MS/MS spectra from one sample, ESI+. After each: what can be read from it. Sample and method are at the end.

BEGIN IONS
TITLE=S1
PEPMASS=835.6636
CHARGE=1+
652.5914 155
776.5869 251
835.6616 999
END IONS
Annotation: Lipid SM 42:2;O2 (C47H93N2O6P, [M+Na]+); chains and positions are not fixed. Observed at 7.9 min.
Peak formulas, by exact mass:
776.5869 C44H84NNaO6P+ (C3H9N lost)
835.6616 C47H93N2NaO6P+ (precursor)

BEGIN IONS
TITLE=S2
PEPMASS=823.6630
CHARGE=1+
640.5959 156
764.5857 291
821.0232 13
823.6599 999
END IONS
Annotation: C46H93N2NaO6P+; most likely C46H93N2O6P as [M+Na]+. No structure assigned. Class: Sphingolipids. Observed at 8.0 min.
Peak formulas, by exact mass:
764.5857 C43H84NNaO6P+ (C3H9N lost)
823.6599 C46H93N2NaO6P+ (precursor)

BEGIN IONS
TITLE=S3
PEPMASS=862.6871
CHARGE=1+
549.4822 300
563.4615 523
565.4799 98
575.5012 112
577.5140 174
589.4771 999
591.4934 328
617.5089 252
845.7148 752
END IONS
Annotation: Best ion formula, uncertain: C55H92NO6+. Observed at 9.3 min.
Peak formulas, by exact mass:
565.4799 C35H65O5+
575.5012 C37H67O4+
577.5140 C37H69O4+
589.4771 C37H65O5+
591.4934 C37H67O5+
617.5089 C39H69O5+

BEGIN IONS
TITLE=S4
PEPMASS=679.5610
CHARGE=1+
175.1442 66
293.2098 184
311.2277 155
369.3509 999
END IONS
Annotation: Ion formula C45H75O4+; adduct and structure open. Class: Steroids and steroid derivatives. Observed at 8.8 min.
Peak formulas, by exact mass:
293.2098 C18H29O3+
369.3509 C27H45+

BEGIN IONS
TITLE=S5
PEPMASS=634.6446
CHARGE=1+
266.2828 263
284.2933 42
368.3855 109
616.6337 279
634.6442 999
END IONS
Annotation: Ion formula C42H84NO2+; adduct and structure open. Observed at 9.1 min.
Peak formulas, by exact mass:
266.2828 C18H36N+
284.2933 C18H38NO+
368.3855 C24H50NO+
616.6337 C42H82NO+ (H2O lost)
634.6442 C42H84NO2+ (precursor)

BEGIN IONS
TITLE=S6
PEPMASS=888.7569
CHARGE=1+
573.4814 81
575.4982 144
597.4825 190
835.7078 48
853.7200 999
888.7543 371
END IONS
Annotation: C55H102NO7+; most likely C55H98O7 as [M+NH4]+. No structure assigned. Class: Glycerolipids. Observed at 9.1 min.
Peak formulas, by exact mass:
575.4982 C37H67O4+
853.7200 C55H97O6+ (H2O + NH3 lost)
888.7543 C55H102NO7+ (precursor)

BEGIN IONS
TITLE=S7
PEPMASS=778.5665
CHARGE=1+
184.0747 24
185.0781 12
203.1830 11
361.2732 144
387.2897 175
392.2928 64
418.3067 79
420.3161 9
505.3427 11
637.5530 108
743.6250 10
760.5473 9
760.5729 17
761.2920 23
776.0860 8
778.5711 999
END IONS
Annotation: Ion formula C45H81NO7P+; adduct and structure open. Class: Glycerophospholipids. Observed at 7.4 min.
Peak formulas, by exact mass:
184.0747 C12H10NO+
361.2732 C23H37O3+
387.2897 C25H39O3+
505.3427 C30H50O4P+
778.5711 C45H81NO7P+ (precursor)

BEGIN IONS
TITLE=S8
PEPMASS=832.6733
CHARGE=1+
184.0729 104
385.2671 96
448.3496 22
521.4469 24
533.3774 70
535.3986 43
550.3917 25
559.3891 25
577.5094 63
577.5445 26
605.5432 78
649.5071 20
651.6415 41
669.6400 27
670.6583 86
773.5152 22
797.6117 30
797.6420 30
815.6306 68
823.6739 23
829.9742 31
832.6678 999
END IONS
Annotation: Fragments are those of a phosphatidylcholine. Mass fits PC 39:0, C47H94NO8P, as [M+H]+. Observed at 8.2 min.
Peak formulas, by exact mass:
184.0729 C5H15NO4P+
521.4469 C32H59NO4+•
577.5094 C36H67NO4+•
651.6415 C46H83O+
797.6420 C47H90O7P+ (H2O + NH3 lost)
832.6678 C47H95NO8P+ (precursor)

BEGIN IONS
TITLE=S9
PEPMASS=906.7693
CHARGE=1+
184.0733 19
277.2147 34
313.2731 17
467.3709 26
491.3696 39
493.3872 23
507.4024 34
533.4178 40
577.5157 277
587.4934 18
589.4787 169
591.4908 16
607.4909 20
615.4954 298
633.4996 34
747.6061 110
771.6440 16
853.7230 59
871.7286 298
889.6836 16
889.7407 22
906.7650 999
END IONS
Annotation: Precursor ion composition C55H104NO8+; no structure assigned. Observed at 8.9 min.
Peak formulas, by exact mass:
277.2147 C18H29O2+
313.2731 C19H37O3+
467.3709 C28H51O5+
493.3872 C30H53O5+
507.4024 C31H55O5+
533.4178 C33H57O5+
577.5157 C37H69O4+
589.4787 C37H65O5+
607.4909 C37H67O6+
633.4996 C38H67NO6+•
853.7230 C55H97O6+ (2 H2O + NH3 lost)
889.7407 C55H101O8+ (NH3 lost)
906.7650 C55H104NO8+ (precursor)

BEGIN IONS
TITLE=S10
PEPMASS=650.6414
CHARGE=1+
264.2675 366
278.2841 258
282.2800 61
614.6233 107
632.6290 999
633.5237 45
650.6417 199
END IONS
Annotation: Lipid: Cer 42:1;O2 (C42H83NO3, [M+H]+). Observed at 8.9 min.
Peak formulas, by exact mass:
264.2675 C18H34N+
278.2841 C19H36N+
282.2800 C18H36NO+
614.6233 C42H80NO+ (2 H2O lost)
632.6290 C42H82NO2+ (H2O lost)
650.6417 C42H84NO3+ (precursor)

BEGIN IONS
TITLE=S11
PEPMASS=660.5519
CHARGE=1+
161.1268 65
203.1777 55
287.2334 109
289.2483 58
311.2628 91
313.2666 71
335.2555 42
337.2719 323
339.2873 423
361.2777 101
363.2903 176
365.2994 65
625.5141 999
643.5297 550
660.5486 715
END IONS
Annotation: diacylglycerol; DG 38:5; C41H70O5; [M+NH4]+. Only the total of carbons and double bonds is known. Observed at 7.6 min.
Peak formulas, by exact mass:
203.1777 C15H23+
335.2555 C21H35O3+
337.2719 C21H37O3+
339.2873 C21H39O3+
361.2777 C26H35N+•
363.2903 C23H39O3+
625.5141 C41H69O4+ (H2O + NH3 lost)
643.5297 C41H71O5+ (NH3 lost)
660.5486 C41H74NO5+ (precursor)

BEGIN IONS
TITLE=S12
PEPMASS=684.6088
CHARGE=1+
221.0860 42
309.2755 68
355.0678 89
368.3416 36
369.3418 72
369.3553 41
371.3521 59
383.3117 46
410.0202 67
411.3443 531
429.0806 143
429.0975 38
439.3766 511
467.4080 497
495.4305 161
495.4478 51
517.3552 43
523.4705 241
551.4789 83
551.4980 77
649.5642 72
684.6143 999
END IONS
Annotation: Ion formula C41H82NO6+; adduct and structure open. Class: Glycerolipids. Observed at 9.2 min.
Peak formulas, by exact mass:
371.3521 C23H47O3+
411.3443 C25H47O4+
439.3766 C27H51O4+
467.4080 C29H55O4+
523.4705 C33H63O4+
684.6143 C41H82NO6+ (precursor)

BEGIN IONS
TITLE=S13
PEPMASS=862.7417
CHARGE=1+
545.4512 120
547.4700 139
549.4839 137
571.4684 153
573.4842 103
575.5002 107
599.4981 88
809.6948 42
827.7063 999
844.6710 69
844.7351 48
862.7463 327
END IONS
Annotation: C53H100NO7+; most likely C53H96O7 as [M+NH4]+. No structure assigned. Observed at 8.9 min.
Peak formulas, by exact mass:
547.4700 C35H63O4+
549.4839 C35H65O4+
573.4842 C37H65O4+
575.5002 C37H67O4+
809.6948 C53H93O5+ (2 H2O + NH3 lost)
827.7063 C53H95O6+ (H2O + NH3 lost)
844.7351 C53H98NO6+ (H2O lost)
862.7463 C53H100NO7+ (precursor)

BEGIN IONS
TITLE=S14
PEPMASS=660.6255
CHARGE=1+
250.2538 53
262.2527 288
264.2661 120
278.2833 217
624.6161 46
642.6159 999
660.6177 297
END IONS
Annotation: C43H82NO3+; most likely C43H81NO3 as [M+H]+. No structure assigned. Class: Sphingolipids. Observed at 8.4 min.
Peak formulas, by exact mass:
250.2538 C17H32N+
262.2527 C18H32N+
264.2661 C18H34N+
278.2833 C19H36N+
642.6159 C43H80NO2+ (H2O lost)

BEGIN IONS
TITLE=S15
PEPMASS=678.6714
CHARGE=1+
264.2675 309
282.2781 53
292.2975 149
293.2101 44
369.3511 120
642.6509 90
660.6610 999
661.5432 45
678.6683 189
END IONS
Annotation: Fragments are those of a ceramide. Mass fits Cer 44:1;O2, C44H87NO3, as [M+H]+. Observed at 9.3 min.
Peak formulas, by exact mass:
264.2675 C18H34N+
282.2781 C18H36NO+
292.2975 C20H38N+
369.3511 C27H45+
642.6509 C44H84NO+ (2 H2O lost)
660.6610 C44H86NO2+ (H2O lost)
678.6683 C44H88NO3+ (precursor)

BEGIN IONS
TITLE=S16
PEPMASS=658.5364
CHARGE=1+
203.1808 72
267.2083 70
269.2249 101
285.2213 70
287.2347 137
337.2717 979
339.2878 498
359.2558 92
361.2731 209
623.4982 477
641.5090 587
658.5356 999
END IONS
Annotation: Lipid: DG 38:6 (C41H68O5, [M+NH4]+). Observed at 7.3 min.
Peak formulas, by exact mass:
267.2083 C20H27+
269.2249 C20H29+
285.2213 C20H29O+
287.2347 C20H31O+
337.2717 C21H37O3+
339.2878 C21H39O3+
359.2558 C23H35O3+
361.2731 C23H37O3+
623.4982 C41H67O4+ (H2O + NH3 lost)
641.5090 C41H69O5+ (NH3 lost)
658.5356 C41H72NO5+ (precursor)

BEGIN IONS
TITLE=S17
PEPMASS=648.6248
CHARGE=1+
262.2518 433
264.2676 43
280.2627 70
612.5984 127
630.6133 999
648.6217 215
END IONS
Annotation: C42H82NO3+; most likely C42H81NO3 as [M+H]+. No structure assigned. Class: Sphingolipids. Observed at 8.7 min.
Peak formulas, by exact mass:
262.2518 C18H32N+
264.2676 C18H34N+
280.2627 C18H34NO+
630.6133 C42H80NO2+ (H2O lost)
648.6217 C42H82NO3+ (precursor)

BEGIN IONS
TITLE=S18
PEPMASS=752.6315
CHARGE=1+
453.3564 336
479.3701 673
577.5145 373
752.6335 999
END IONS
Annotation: Best formula C45H82O7 as [M+NH4]+; not identified further. Observed at 8.3 min.
Peak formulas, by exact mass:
453.3564 C27H49O5+
479.3701 C29H51O5+
577.5145 C37H69O4+
752.6335 C45H86NO7+ (precursor)

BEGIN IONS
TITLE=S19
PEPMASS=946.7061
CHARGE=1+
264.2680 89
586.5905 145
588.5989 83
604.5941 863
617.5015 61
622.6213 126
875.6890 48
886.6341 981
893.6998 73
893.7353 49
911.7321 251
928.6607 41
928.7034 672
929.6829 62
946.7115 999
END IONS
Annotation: C52H100NO13+; most likely C52H99NO13 as [M+H]+. No structure assigned. Observed at 7.7 min.
Peak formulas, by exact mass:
264.2680 C18H34N+
586.5905 C40H76NO+
617.5015 C35H69O8+
886.6341 C49H90O13+•
928.7034 C52H98NO12+ (H2O lost)
946.7115 C52H100NO13+ (precursor)

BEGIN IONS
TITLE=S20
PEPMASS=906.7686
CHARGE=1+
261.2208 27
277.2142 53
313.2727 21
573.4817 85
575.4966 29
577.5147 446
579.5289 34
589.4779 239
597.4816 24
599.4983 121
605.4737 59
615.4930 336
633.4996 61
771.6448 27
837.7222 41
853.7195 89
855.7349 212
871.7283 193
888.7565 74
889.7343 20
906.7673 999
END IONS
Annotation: Ion formula C55H104NO8+; adduct and structure open. Class: Glycerolipids. Observed at 9.3 min.
Peak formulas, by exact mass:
261.2208 C18H29O+
277.2142 C18H29O2+
313.2727 C19H37O3+
577.5147 C37H69O4+
589.4779 C37H65O5+
605.4737 C37H65O6+
633.4996 C38H67NO6+•
837.7222 C51H97O8+ (C4H7N lost)
855.7349 C54H97NO6+•
906.7673 C55H104NO8+ (precursor)

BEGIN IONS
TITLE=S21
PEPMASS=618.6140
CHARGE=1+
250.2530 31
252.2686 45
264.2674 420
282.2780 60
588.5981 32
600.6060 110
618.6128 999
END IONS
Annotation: Ion formula C41H80NO2+; adduct and structure open. Class: Sphingolipids. Observed at 8.7 min.
Peak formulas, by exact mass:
250.2530 C17H32N+
252.2686 C17H34N+
264.2674 C18H34N+
282.2780 C18H36NO+
600.6060 C41H78NO+ (H2O lost)
618.6128 C41H80NO2+ (precursor)

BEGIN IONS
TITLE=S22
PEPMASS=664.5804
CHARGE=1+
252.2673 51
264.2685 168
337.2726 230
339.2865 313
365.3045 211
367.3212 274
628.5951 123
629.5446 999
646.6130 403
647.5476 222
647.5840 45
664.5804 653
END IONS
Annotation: Level 4: C41H78NO5+. Observed at 8.2 min.
Peak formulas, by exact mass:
252.2673 C17H34N+
264.2685 C18H34N+
337.2726 C21H37O3+
339.2865 C21H39O3+
365.3045 C23H41O3+
367.3212 C23H43O3+
629.5446 C41H73O4+ (H2O + NH3 lost)
664.5804 C41H78NO5+ (precursor)

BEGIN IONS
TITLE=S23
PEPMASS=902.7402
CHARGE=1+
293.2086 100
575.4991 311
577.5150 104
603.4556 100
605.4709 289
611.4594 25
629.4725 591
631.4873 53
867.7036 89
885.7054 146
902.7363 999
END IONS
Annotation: Ion formula C55H100NO8+; adduct and structure open. Class: Glycerolipids. Observed at 8.8 min.
Peak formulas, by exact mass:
293.2086 C18H29O3+
575.4991 C37H67O4+
577.5150 C37H69O4+
629.4725 C39H65O6+
631.4873 C39H67O6+
867.7036 C55H95O7+ (H2O + NH3 lost)
902.7363 C55H100NO8+ (precursor)

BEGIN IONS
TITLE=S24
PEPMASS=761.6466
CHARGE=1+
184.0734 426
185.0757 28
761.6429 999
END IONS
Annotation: sphingomyelin; SM 38:0;O2; C43H89N2O6P; [M+H]+. Only the total of carbons and double bonds is known. Observed at 7.4 min.
Peak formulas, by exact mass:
184.0734 C5H15NO4P+
761.6429 C43H90N2O6P+ (precursor)

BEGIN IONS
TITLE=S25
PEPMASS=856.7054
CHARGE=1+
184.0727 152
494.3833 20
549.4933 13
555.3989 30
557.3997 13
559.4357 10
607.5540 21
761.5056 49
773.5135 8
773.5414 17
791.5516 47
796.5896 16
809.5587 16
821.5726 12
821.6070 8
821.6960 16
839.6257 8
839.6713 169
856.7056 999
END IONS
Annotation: [M+H]+ of PC O-42:2, C50H98NO7P (rule-based lipid annotation). Observed at 8.9 min.
Peak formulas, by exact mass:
184.0727 C5H15NO4P+
557.3997 C31H58O6P+
856.7056 C50H99NO7P+ (precursor)

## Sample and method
Organism: Homo sapiens
Material: plasma
Time: visit 1
Clinical group: metabolic syndrome
Project: Metabolomics Workbench ST000663 - GNPS - Metabolic Syndrome Plasma Lipidomics
Tags: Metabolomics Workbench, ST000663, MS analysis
